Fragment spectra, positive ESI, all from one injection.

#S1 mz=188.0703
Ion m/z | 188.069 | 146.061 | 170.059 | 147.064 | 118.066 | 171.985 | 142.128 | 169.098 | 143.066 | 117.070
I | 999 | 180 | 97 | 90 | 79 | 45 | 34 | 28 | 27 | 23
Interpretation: Composition C11H10NO2+; not identified further. RT = 90 s.
Peaks:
m/z 117.070 C9H9+ (C2HNO2 lost)
m/z 118.066 C8H8N+ (C3H2O2 lost)
m/z 146.061 C9H8NO+ (C2H2O lost)
m/z 170.059 C11H8NO+ (H2O lost)
m/z 188.069 precursor

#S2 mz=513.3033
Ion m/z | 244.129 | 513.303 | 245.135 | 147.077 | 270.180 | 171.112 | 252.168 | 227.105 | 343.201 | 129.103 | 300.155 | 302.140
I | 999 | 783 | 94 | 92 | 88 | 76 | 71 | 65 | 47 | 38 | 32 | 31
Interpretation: Likely formula C23H40N6O7 ([M+H]+, ion C23H41N6O7+). RT = 108 s.
Structure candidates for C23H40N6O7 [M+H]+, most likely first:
0.16 CC(=O)NC(CCCCN)C(=O)NC(C(=O)N1CCCC1C(=O)NC(CCC(N)=O)C(=O)O)C(C)C (in silico)
0.84 not listed
Peaks:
m/z 147.077 C5H11N2O3+
m/z 171.112 C8H15N2O2+
m/z 244.129 C10H18N3O4+
m/z 513.303 precursor

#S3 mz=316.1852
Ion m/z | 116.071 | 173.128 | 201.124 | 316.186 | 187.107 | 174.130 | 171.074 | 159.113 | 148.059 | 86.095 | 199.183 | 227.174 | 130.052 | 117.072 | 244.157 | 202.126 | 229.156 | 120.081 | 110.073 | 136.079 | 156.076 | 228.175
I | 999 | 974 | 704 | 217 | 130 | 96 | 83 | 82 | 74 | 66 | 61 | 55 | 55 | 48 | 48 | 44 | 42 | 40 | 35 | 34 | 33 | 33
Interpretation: Likely formula C14H25N3O5 ([M+H]+, ion C14H26N3O5+). Class: Carboxylic acids and derivatives. RT = 125 s.
Structure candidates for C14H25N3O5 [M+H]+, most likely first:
0.29 Thr-Val-Pro, CC(C)C(NC(=O)C(N)C(C)O)C(=O)N1CCCC1C(=O)O
0.05 Val-Thr-Pro, CC(C)C(N)C(=O)NC(C(=O)N1CCCC1C(=O)O)C(C)O
0.04 Leu-Ser-Pro, CC(C)CC(N)C(=O)NC(CO)C(=O)N1CCCC1C(=O)O
0.04 Ser-Leu-Pro, CC(C)CC(NC(=O)C(N)CO)C(=O)N1CCCC1C(=O)O
0.58 not listed
Peaks:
m/z 86.095 C5H12N+
m/z 116.071 C5H10NO2+
m/z 120.081 C8H10N+
m/z 148.059 C5H10NO4+
m/z 159.113 C7H15N2O2+
m/z 171.074 C7H11N2O3+
m/z 173.128 C8H17N2O2+
m/z 187.107 C8H15N2O3+
m/z 201.124 C9H17N2O3+
m/z 227.174 C12H23N2O2+ (C2H3NO3 lost)
m/z 229.156 C11H21N2O3+ (C3H5NO2 lost)
m/z 316.186 precursor

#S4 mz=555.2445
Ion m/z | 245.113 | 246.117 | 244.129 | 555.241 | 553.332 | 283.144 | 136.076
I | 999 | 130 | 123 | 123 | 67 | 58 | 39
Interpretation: Likely formula C28H34N4O8 ([M+H]+, ion C28H35N4O8+). RT = 145 s.
Structure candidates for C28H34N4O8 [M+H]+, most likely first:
0.20 NC(Cc1ccccc1)C(=O)NC(Cc1ccc(O)cc1)C(=O)N1CCCC1C(=O)NC(CCC(=O)O)C(=O)O (in silico)
0.03 NC(Cc1ccc(O)cc1)C(=O)NC(Cc1ccccc1)C(=O)N1CCCC1C(=O)NC(CCC(=O)O)C(=O)O (in silico)
0.77 not listed
Peaks:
m/z 244.129 C10H18N3O4+
m/z 245.113 C10H17N2O5+
m/z 283.144 C17H19N2O2+
m/z 555.241 precursor

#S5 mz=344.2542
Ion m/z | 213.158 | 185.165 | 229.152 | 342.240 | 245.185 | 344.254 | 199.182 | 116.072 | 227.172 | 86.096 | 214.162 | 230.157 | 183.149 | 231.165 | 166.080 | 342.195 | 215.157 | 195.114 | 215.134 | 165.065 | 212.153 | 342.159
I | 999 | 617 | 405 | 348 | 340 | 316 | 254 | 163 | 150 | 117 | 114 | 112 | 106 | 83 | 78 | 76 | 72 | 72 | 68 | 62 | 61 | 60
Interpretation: Likely formula C17H33N3O4 ([M+H]+, ion C17H34N3O4+). RT = 159 s.
Peaks:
m/z 86.096 C5H12N+
m/z 116.072 C5H10NO2+
m/z 165.065 C8H9N2O2+
m/z 183.149 C10H19N2O+
m/z 185.165 C10H21N2O+
m/z 199.182 C11H23N2O+
m/z 213.158 C11H21N2O2+
m/z 229.152 C11H21N2O3+
m/z 245.185 C12H25N2O3+ (C5H9NO lost)
m/z 344.254 precursor

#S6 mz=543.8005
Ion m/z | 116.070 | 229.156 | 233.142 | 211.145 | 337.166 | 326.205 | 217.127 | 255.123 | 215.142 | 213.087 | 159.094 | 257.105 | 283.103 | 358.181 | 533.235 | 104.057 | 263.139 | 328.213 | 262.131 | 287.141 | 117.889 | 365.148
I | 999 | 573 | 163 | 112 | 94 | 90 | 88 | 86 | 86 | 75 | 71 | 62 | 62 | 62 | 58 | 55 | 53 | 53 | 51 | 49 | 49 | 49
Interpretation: No confident match or formula. RT = 247 s

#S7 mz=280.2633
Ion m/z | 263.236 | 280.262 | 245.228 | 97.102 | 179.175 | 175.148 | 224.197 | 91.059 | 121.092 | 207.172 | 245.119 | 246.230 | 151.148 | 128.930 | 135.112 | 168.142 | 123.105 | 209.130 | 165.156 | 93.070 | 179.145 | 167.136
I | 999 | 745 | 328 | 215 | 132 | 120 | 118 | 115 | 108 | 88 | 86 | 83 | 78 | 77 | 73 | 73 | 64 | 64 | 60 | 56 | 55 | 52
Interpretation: Composition C18H34NO+; not identified further. RT = 409 s.
Peaks:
m/z 93.070 C7H9+
m/z 97.102 C7H13+
m/z 151.148 C11H19+
m/z 179.145 C12H19O+
m/z 207.172 C14H23O+ (C4H11N lost)
m/z 245.228 C18H29+ (H2O + NH3 lost)
m/z 263.236 C18H31O+ (NH3 lost)
m/z 280.262 precursor

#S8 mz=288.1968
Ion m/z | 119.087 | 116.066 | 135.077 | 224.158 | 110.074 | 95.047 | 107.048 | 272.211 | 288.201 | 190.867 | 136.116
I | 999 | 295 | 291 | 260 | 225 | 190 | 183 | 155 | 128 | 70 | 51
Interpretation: Likely formula C18H22O2 ([M+NH4]+, ion C18H26NO2+). Class: Benzene and substituted derivatives. RT = 417 s.
Structure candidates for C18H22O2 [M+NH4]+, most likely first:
0.10 Dicumyl peroxide, CC(C)(OOC(C)(C)c1ccccc1)c1ccccc1
0.90 not listed
Peaks:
m/z 107.048 C7H7O+
m/z 119.087 C9H11+

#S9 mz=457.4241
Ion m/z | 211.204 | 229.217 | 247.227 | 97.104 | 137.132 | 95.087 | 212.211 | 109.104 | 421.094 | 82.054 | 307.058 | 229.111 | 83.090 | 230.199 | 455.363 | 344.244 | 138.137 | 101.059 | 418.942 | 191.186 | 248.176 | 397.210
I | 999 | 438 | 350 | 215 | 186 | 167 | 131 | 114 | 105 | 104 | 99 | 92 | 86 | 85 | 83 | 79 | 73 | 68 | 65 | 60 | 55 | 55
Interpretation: Composition C28H57O4+; not identified further. Class: Fatty Acyls. This ion alone may not settle the call. RT = 420 s.
Peaks:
m/z 95.087 C7H11+
m/z 101.059 C5H9O2+
m/z 137.132 C10H17+
m/z 211.204 C14H27O+
m/z 229.217 C14H29O2+
m/z 247.227 C14H31O3+

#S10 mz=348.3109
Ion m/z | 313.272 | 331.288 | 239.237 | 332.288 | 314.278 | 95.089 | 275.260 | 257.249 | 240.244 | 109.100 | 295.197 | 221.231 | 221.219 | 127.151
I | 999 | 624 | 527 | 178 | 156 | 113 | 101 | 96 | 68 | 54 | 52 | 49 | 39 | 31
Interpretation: C19H38O4, [M+NH4]+: MG 16:0 or an isomer (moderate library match). Belongs to monoacylglycerol. RT = 433 s.
Peaks:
m/z 109.100 C8H13+
m/z 239.237 C16H31O+
m/z 257.249 C16H33O2+ (C3H9NO2 lost)
m/z 313.272 C19H37O3+ (H2O + NH3 lost)
m/z 331.288 C19H39O4+ (NH3 lost)

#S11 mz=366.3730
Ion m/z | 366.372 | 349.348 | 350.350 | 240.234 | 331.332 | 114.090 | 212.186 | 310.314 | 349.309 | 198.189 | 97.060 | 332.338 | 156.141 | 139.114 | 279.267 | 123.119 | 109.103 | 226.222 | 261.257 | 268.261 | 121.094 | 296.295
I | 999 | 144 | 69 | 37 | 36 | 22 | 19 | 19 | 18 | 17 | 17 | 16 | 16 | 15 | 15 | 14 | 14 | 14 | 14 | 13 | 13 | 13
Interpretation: Composition C24H48NO+; not identified further. RT = 538 s.
Peaks:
m/z 109.103 C8H13+
m/z 114.090 C6H12NO+
m/z 240.234 C15H30NO+
m/z 268.261 C17H34NO+ (C7H14 lost)
m/z 279.267 C19H35O+ (C5H13N lost)
m/z 296.295 C19H38NO+ (C5H10 lost)
m/z 310.314 C20H40NO+ (C4H8 lost)
m/z 331.332 C24H43+ (H2O + NH3 lost)
m/z 349.348 C24H45O+ (NH3 lost)
m/z 366.372 precursor

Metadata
Organism: Staphylococcus haemolyticus
Instrument: maXis
Medium: Tryptic Soy Broth
Extract: methanol
Material: bacterial culture supernatant extract
Setting: healthy human skin isolate
Study: Staphylococcus healthy skin isolates
